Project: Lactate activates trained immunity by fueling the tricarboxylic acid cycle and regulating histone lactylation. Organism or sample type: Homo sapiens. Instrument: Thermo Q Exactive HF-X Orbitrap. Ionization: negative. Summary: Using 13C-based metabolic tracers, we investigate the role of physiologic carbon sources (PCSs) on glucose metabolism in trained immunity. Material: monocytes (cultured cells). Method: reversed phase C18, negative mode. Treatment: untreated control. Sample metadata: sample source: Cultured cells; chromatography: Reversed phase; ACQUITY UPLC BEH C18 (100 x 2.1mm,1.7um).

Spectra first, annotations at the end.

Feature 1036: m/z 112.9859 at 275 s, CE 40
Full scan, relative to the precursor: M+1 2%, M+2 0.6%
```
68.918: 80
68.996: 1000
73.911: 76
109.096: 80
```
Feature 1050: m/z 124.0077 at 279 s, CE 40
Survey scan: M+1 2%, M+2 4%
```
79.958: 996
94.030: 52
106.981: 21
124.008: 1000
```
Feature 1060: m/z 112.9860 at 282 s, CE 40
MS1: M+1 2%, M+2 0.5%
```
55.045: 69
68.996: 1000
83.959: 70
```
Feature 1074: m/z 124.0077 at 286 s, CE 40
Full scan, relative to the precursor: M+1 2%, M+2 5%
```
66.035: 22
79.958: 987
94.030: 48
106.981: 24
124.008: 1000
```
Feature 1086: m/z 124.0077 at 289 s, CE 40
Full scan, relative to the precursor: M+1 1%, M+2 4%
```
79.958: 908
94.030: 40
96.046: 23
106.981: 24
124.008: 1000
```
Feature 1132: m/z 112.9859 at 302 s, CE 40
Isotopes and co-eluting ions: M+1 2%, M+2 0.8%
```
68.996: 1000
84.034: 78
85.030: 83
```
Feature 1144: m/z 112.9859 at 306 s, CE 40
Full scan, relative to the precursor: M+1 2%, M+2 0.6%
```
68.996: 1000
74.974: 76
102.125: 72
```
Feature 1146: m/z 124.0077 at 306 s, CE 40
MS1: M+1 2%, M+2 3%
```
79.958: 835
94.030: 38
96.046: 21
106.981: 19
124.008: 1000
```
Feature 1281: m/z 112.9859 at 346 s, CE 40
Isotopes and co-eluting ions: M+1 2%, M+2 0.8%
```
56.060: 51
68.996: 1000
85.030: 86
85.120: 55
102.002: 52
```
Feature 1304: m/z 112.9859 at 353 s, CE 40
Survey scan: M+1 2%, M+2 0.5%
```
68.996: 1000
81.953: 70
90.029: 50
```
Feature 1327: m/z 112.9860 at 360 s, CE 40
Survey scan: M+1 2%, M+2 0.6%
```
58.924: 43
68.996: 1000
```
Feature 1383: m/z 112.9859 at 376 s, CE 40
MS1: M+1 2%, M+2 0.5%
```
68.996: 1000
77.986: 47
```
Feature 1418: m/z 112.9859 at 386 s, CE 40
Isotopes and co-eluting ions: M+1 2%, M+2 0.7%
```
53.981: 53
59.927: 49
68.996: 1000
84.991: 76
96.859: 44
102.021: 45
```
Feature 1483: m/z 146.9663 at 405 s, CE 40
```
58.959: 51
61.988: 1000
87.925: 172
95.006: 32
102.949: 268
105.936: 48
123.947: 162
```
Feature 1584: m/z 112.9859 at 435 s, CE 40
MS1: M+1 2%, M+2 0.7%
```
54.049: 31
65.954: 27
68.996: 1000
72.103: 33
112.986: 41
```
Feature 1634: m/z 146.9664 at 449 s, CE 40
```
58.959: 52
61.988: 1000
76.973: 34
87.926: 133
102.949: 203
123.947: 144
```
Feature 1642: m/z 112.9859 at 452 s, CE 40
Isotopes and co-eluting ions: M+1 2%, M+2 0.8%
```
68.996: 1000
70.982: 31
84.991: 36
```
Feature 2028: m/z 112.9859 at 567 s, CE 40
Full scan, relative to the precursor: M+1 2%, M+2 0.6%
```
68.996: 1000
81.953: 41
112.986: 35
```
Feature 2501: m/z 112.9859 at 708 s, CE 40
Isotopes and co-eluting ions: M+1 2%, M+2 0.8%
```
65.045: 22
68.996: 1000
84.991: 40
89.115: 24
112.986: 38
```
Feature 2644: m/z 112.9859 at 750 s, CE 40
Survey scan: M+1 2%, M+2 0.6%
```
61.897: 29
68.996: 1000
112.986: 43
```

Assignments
1036 (112.9859): Ion C2F3O2-, likely [M-H]- of C2HF3O2; structure open. Class: Carboxylic acids and derivatives.
Candidates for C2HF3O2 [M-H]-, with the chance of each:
- Trifluoroacetic acid, O=C(O)C(F)(F)F, p=0.30
- 2,2-difluoro-2-hydroxyacetyl fluoride, O=C(F)C(O)(F)F, p=0.05
- not listed, p=0.65
Peaks:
- 68.996 = CF3- (CO2 lost)
1050 (124.0077): Taurine, NCCS(=O)(=O)O or a close isomer (C2H7NO3S, [M-H]-). Class: Organic sulfonic acids and derivatives.
Candidates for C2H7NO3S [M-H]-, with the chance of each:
- Taurine, NCCS(=O)(=O)O, p=0.48
- not listed, p=0.52
1060 (112.9860): Ion C2F3O2-, likely [M-H]- of C2HF3O2; structure open. Class: Carboxylic acids and derivatives.
Candidates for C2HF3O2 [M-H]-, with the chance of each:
- Trifluoroacetic acid, O=C(O)C(F)(F)F, p=0.47
- 2,2-difluoro-2-hydroxyacetyl fluoride, O=C(F)C(O)(F)F, p=0.05
- 3,3,4-trifluorodioxetane, FC1OOC1(F)F, p=0.03
- not listed, p=0.45
Peaks:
- 68.996 = CF3- (CO2 lost)
1074 (124.0077): Taurine, NCCS(=O)(=O)O or a close isomer (C2H7NO3S, [M-H]-). Class: Organic sulfonic acids and derivatives.
Candidates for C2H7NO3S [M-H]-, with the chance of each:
- Taurine, NCCS(=O)(=O)O, p=0.48
- not listed, p=0.52
1086 (124.0077): Taurine, NCCS(=O)(=O)O or a close isomer (C2H7NO3S, [M-H]-). Class: Organic sulfonic acids and derivatives.
Candidates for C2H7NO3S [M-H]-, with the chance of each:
- Taurine, NCCS(=O)(=O)O, p=0.48
- not listed, p=0.52
1132 (112.9859): Ion C2F3O2-, likely [M-H]- of C2HF3O2; structure open.
Candidates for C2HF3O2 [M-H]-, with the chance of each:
- Trifluoroacetic acid, O=C(O)C(F)(F)F, p=0.46
- not listed, p=0.54
Peaks:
- 68.996 = CF3- (CO2 lost)
1144 (112.9859): Ion C2F3O2-, likely [M-H]- of C2HF3O2; structure open. Class: Carboxylic acids and derivatives.
Candidates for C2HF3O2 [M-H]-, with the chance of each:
- Trifluoroacetic acid, O=C(O)C(F)(F)F, p=0.47
- 2,2-difluoro-2-hydroxyacetyl fluoride, O=C(F)C(O)(F)F, p=0.07
- 3,3,4-trifluorodioxetane, FC1OOC1(F)F, p=0.03
- not listed, p=0.43
Peaks:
- 68.996 = CF3- (CO2 lost)
1146 (124.0077): Taurine, NCCS(=O)(=O)O or a close isomer (C2H7NO3S, [M-H]-). Class: Organic sulfonic acids and derivatives.
Candidates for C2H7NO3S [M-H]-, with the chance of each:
- Taurine, NCCS(=O)(=O)O, p=0.48
- not listed, p=0.52
1281 (112.9859): Ion C2F3O2-, likely [M-H]- of C2HF3O2; structure open. Class: Carboxylic acids and derivatives.
Candidates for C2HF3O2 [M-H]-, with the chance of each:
- Trifluoroacetic acid, O=C(O)C(F)(F)F, p=0.30
- 2,2-difluoro-2-hydroxyacetyl fluoride, O=C(F)C(O)(F)F, p=0.04
- not listed, p=0.66
Peaks:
- 68.996 = CF3- (CO2 lost)
1304 (112.9859): Ion C2F3O2-, likely [M-H]- of C2HF3O2; structure open.
Candidates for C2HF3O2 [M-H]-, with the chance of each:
- Trifluoroacetic acid, O=C(O)C(F)(F)F, p=0.30
- 2,2-difluoro-2-hydroxyacetyl fluoride, O=C(F)C(O)(F)F, p=0.05
- not listed, p=0.65
Peaks:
- 68.996 = CF3- (CO2 lost)
1327 (112.9860): Ion C2F3O2-, likely [M-H]- of C2HF3O2; structure open. Class: Carboxylic acids and derivatives.
Candidates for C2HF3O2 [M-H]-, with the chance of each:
- Trifluoroacetic acid, O=C(O)C(F)(F)F, p=0.30
- 2,2-difluoro-2-hydroxyacetyl fluoride, O=C(F)C(O)(F)F, p=0.05
- not listed, p=0.65
Peaks:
- 68.996 = CF3- (CO2 lost)
1383 (112.9859): Ion C2F3O2-, likely [M-H]- of C2HF3O2; structure open.
Candidates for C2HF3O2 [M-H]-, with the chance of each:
- Trifluoroacetic acid, O=C(O)C(F)(F)F, p=0.30
- 2,2-difluoro-2-hydroxyacetyl fluoride, O=C(F)C(O)(F)F, p=0.05
- not listed, p=0.65
Peaks:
- 68.996 = CF3- (CO2 lost)
1418 (112.9859): Ion C2F3O2-, likely [M-H]- of C2HF3O2; structure open. Class: Carboxylic acids and derivatives.
Candidates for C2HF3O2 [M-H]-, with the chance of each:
- Trifluoroacetic acid, O=C(O)C(F)(F)F, p=0.50
- 2,2-difluoro-2-hydroxyacetyl fluoride, O=C(F)C(O)(F)F, p=0.16
- fluoro 2,2-difluoroacetate, O=C(OF)C(F)F, p=0.03
- not listed, p=0.31
Peaks:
- 68.996 = CF3- (CO2 lost)
- 84.991 = CF3O- (CO lost)
1483 (146.9663): Unassigned.
1584 (112.9859): Ion C2F3O2-, likely [M-H]- of C2HF3O2; structure open. Class: Carboxylic acids and derivatives.
Candidates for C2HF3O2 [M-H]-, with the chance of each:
- Trifluoroacetic acid, O=C(O)C(F)(F)F, p=0.30
- 2,2-difluoro-2-hydroxyacetyl fluoride, O=C(F)C(O)(F)F, p=0.05
- not listed, p=0.65
Peaks:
- 68.996 = CF3- (CO2 lost)
- 112.986 = C2F3O2- precursor
1634 (146.9664): Not annotated.
1642 (112.9859): Ion C2F3O2-, likely [M-H]- of C2HF3O2; structure open. Class: Carboxylic acids and derivatives.
Candidates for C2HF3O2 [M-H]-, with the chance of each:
- Trifluoroacetic acid, O=C(O)C(F)(F)F, p=0.47
- 2,2-difluoro-2-hydroxyacetyl fluoride, O=C(F)C(O)(F)F, p=0.07
- not listed, p=0.46
Peaks:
- 68.996 = CF3- (CO2 lost)
2028 (112.9859): Ion C2F3O2-, likely [M-H]- of C2HF3O2; structure open. Class: Carboxylic acids and derivatives.
Candidates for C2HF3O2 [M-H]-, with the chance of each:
- Trifluoroacetic acid, O=C(O)C(F)(F)F, p=0.46
- 2,2-difluoro-2-hydroxyacetyl fluoride, O=C(F)C(O)(F)F, p=0.03
- not listed, p=0.51
Peaks:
- 68.996 = CF3- (CO2 lost)
- 112.986 = C2F3O2- precursor
2501 (112.9859): Ion C2F3O2-, likely [M-H]- of C2HF3O2; structure open. Class: Carboxylic acids and derivatives.
Candidates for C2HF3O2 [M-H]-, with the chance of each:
- Trifluoroacetic acid, O=C(O)C(F)(F)F, p=0.47
- 2,2-difluoro-2-hydroxyacetyl fluoride, O=C(F)C(O)(F)F, p=0.05
- not listed, p=0.48
Peaks:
- 68.996 = CF3- (CO2 lost)
- 112.986 = C2F3O2- precursor
2644 (112.9859): Ion C2F3O2-, likely [M-H]- of C2HF3O2; structure open.
Candidates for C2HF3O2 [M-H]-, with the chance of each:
- Trifluoroacetic acid, O=C(O)C(F)(F)F, p=0.49
- 2,2-difluoro-2-hydroxyacetyl fluoride, O=C(F)C(O)(F)F, p=0.05
- 3,3,4-trifluorodioxetane, FC1OOC1(F)F, p=0.03
- not listed, p=0.43
Peaks:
- 68.996 = CF3- (CO2 lost)
- 112.986 = C2F3O2- precursor
